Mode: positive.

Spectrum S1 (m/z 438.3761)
<133.087, 10>
<177.113, 9>
<180.992, 8>
<195.123, 7> [C8H19O5+]
<239.116, 6>
<239.147, 27> [C10H23O6+]
<421.349, 100> [C23H49O6+]
<422.358, 33>
<423.237, 6>
<438.378, 16> [precursor]
Likely formula C23H48O6 ([M+NH4]+, ion C23H52NO6+). Likely class: Organooxygen compounds. RT 408 s.
Possible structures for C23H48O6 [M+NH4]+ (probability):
2-[2-[2-[2-(2-tridecoxyethoxy)ethoxy]ethoxy]ethoxy]ethanol, CCCCCCCCCCCCCOCCOCCOCCOCCOCCO 37%
CCCCCCCCCCC(C)COCCOCCOCCOCCOCCO (in silico) 3%
not listed 60%

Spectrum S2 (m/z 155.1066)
<83.085, 6> [C6H11+]
<91.053, 8> [C7H7+]
<95.082, 8>
<109.065, 8> [C7H9O+]
<109.101, 100> [C8H13+]
<110.104, 13>
<111.079, 8> [C7H11O+]
<119.088, 8>
<137.095, 21> [C9H13O+]
<155.107, 40> [precursor]
Likely formula C9H14O2 ([M+H]+, ion C9H15O2+). RT 378 s.
Possible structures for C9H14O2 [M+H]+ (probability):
2-nonen-4-olide, CCCCCC1C=CC(=O)O1 43%
2-butan-2-yl-2,3-dihydropyran-6-one, CCC(C)C1CC=CC(=O)O1 5%
2-butyl-3-methyl-2H-furan-5-one, CCCCC1OC(=O)C=C1C 3%
not listed 49%

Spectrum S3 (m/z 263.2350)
<95.084, 16> [C7H11+]
<109.104, 11>
<121.102, 7> [C9H13+]
<123.114, 5>
<163.141, 6>
<165.161, 8>
<219.212, 5> [C16H27+]
<245.226, 30> [C18H29+]
<246.233, 4>
<263.236, 100> [precursor]
Ion formula C18H31O+; adduct and structure open. RT 373 s.

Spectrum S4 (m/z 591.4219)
<277.213, 4>
<279.232, 2>
<411.361, 100> [C29H47O+]
<412.366, 36>
<413.357, 4>
<429.371, 10> [C29H49O2+]
<430.381, 3>
<589.381, 4>
<589.430, 10>
<591.418, 11>
Likely formula C35H58O7 ([M+H]+, ion C35H59O7+). RT 431 s.
Possible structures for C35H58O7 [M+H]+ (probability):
CCC(CCC(C)C1CCC2C3C(=O)C=C4CC(OC5OC(CO)C(O)C(O)C5O)CCC4(C)C3CCC12C)C(C)C 47%
not listed 53%

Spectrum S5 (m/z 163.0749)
<91.057, 1>
<105.034, 39> [C7H5O+]
<106.039, 3>
<145.042, 1>
<163.075, 100> [precursor]
Ion formula C10H11O2+; adduct and structure open. RT 246 s.
Possible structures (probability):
Allyl benzoate, C=CCOC(=O)c1ccccc1 as [M+H]+ 38%
Benzoylacetone, CC(=O)CC(=O)c1ccccc1 as [M+H]+ 11%
3-hydroxypropyl benzoate, O=C(OCCCO)c1ccccc1 as [M+H-H2O]+ 6%
not listed 45%

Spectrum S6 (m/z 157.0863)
<83.086, 100> [C6H11+]
<84.080, 6>
<106.996, 7>
<111.080, 92> [C7H11O+]
<112.087, 12>
<129.087, 18>
<130.098, 8>
<139.076, 6> [C8H11O2+]
<147.092, 6>
<157.087, 33> [precursor]
Ion formula C8H13O3+; adduct and structure open. RT 159 s.

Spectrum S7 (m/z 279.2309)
<95.086, 22> [C7H11+]
<109.099, 5>
<123.116, 12> [C9H15+]
<151.151, 5>
<187.150, 5>
<195.132, 5>
<205.158, 6> [C14H21O+]
<209.153, 9> [C13H21O2+]
<263.240, 9>
<279.230, 100> [precursor]
Ion formula C18H31O2+; adduct and structure open. RT 452 s.

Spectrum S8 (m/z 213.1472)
<81.070, 9> [C6H9+]
<93.069, 9> [C7H9+]
<109.101, 8> [C8H13+]
<149.133, 26> [C11H17+]
<150.060, 10>
<159.116, 8> [C12H15+]
<195.101, 9>
<195.137, 100> [C12H19O2+]
<196.146, 10>
<213.148, 46> [precursor]
Ion formula C12H21O3+; adduct and structure open. RT 317 s.

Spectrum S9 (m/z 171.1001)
<93.065, 6>
<99.043, 19> [C5H7O2+]
<101.023, 19> [C4H5O3+]
<107.087, 21> [C8H11+]
<109.103, 5>
<111.044, 19> [C6H7O2+]
<125.092, 5>
<135.081, 10> [C9H11O+]
<153.090, 5> [C9H13O2+]
<171.100, 100> [precursor]
Ion formula C9H15O3+; adduct and structure open. RT 242 s.

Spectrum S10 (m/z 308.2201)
<149.088, 14>
<164.107, 43> [C10H14NO+]
<192.139, 40> [C12H18NO+]
<207.089, 13>
<262.214, 13>
<290.209, 46> [C18H28NO2+]
<291.198, 22> [C18H27O3+]
<293.183, 11>
<293.209, 15>
<308.220, 100> [precursor]
Best ion formula, uncertain: C18H30NO3+. RT 342 s.

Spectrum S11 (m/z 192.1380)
<103.053, 1>
<105.070, 19> [C8H9+]
<106.075, 2>
<122.097, 28> [C8H12N+]
<123.098, 3>
<151.027, 1>
<174.116, 1>
<192.137, 100> [precursor]
Likely formula C12H17NO ([M+H]+, ion C12H18NO+). RT 229 s.
Possible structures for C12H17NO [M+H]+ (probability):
N-Phenethylisobutyramide, CC(C)C(=O)NCCc1ccccc1 24%
C4 0 N-Acyl 2-phenylethylamine, CCCC(=O)NCCc1ccccc1 13%
not listed 63%

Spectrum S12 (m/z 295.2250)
<99.082, 10> [C6H11O+]
<125.095, 11> [C8H13O+]
<179.140, 10>
<189.112, 32>
<195.139, 10> [C12H19O2+]
<259.202, 14>
<277.215, 100> [C18H29O2+]
<278.216, 26>
<293.205, 11>
<295.225, 57> [precursor]
Ion formula C18H31O3+; adduct and structure open. RT 358 s.

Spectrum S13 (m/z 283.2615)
<95.086, 16> [C7H11+]
<125.097, 17> [C8H13O+]
<135.118, 15> [C10H15+]
<139.114, 19>
<149.130, 15>
<181.156, 19>
<247.242, 66> [C18H31+]
<265.251, 100> [C18H33O+]
<266.255, 19>
<283.261, 36> [precursor]
Ion formula C18H35O2+; adduct and structure open. RT 387 s.

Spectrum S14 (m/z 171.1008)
<83.087, 10> [C6H11+]
<97.102, 54> [C7H13+]
<98.102, 5>
<107.087, 13> [C8H11+]
<125.096, 100> [C8H13O+]
<126.100, 9>
<135.080, 6> [C9H11O+]
<143.107, 7> [C8H15O2+]
<153.092, 4>
<171.099, 10>
Ion formula C9H15O3+; adduct and structure open. RT 187 s.
Possible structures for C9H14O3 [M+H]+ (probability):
3-butyl-3-methyloxolane-2,5-dione, CCCCC1(C)CC(=O)OC1=O 5%
3,3,4,4-tetramethyloxane-2,6-dione, CC1(C)CC(=O)OC(=O)C1(C)C 5%
3-methyl-3-propyloxane-2,6-dione, CCCC1(C)CCC(=O)OC1=O 3%
not listed 87%

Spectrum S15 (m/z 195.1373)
<91.054, 7> [C7H7+]
<93.069, 17> [C7H9+]
<95.085, 11> [C7H11+]
<97.064, 9> [C6H9O+]
<107.087, 7> [C8H11+]
<133.099, 13>
<149.132, 29> [C11H17+]
<159.117, 12> [C12H15+]
<177.124, 11>
<195.138, 100> [precursor]
Ion formula C12H19O2+; adduct and structure open. RT 249 s.

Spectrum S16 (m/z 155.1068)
<93.069, 2>
<95.048, 2>
<95.087, 7> [C7H11+]
<107.083, 3>
<109.101, 100> [C8H13+]
<110.105, 9>
<119.070, 1>
<137.096, 18> [C9H13O+]
<138.101, 2>
<155.106, 50> [precursor]
Likely formula C9H14O2 ([M+H]+, ion C9H15O2+). RT 258 s.
Possible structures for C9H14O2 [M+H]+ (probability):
2-nonen-4-olide, CCCCCC1C=CC(=O)O1 43%
2-butan-2-yl-2,3-dihydropyran-6-one, CCC(C)C1CC=CC(=O)O1 5%
2-butyl-3-methyl-2H-furan-5-one, CCCCC1OC(=O)C=C1C 3%
not listed 49%

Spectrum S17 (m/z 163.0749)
<100.991, 14>
<105.034, 63> [C7H5O+]
<106.038, 8>
<119.090, 11>
<121.065, 15> [C8H9O+]
<131.044, 13>
<146.904, 4>
<163.076, 100> [precursor]
Likely formula C10H10O2 ([M+H]+, ion C10H11O2+). RT 170 s.
Possible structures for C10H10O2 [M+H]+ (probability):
Benzoylacetone, CC(=O)CC(=O)c1ccccc1 46%
Allyl benzoate, C=CCOC(=O)c1ccccc1 12%
1-(7-methoxycyclohepta-1,3,4,6-tetraen-1-yl)ethanone, COC1=CC=C=CC=C1C(C)=O 10%
not listed 32%

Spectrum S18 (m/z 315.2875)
<95.086, 9> [C7H11+]
<109.100, 7> [C8H13+]
<137.135, 5>
<149.059, 11>
<221.225, 4> [C16H29+]
<239.236, 100> [C16H31O+]
<240.240, 15>
<297.278, 49> [C19H37O2+]
<298.282, 10>
<315.285, 6>
Level 3: related to the [M+H]+ ion of Ceratodictyol, CCCCCCCCCCC(O)C=CCCCOCC(O)CO, with -O (-15.9949 Da). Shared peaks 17, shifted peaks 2. Formula C19H38O3, [M+H]+. Most simply one oxygen fewer (a deoxy form), position undetermined. The formula is firmer than the structure. RT 473 s.

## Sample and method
Source: Homo sapiens
Acquired on: maXis
Preparation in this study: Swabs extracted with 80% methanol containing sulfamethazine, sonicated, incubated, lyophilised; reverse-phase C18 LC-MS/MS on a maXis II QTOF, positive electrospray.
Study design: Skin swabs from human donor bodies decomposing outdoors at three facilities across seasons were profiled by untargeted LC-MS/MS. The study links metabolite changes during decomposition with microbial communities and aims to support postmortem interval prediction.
Extract: 80% methanol
Treatment: decomposition of donor body outdoors
Material: skin swab
Clinical group: deceased
Method: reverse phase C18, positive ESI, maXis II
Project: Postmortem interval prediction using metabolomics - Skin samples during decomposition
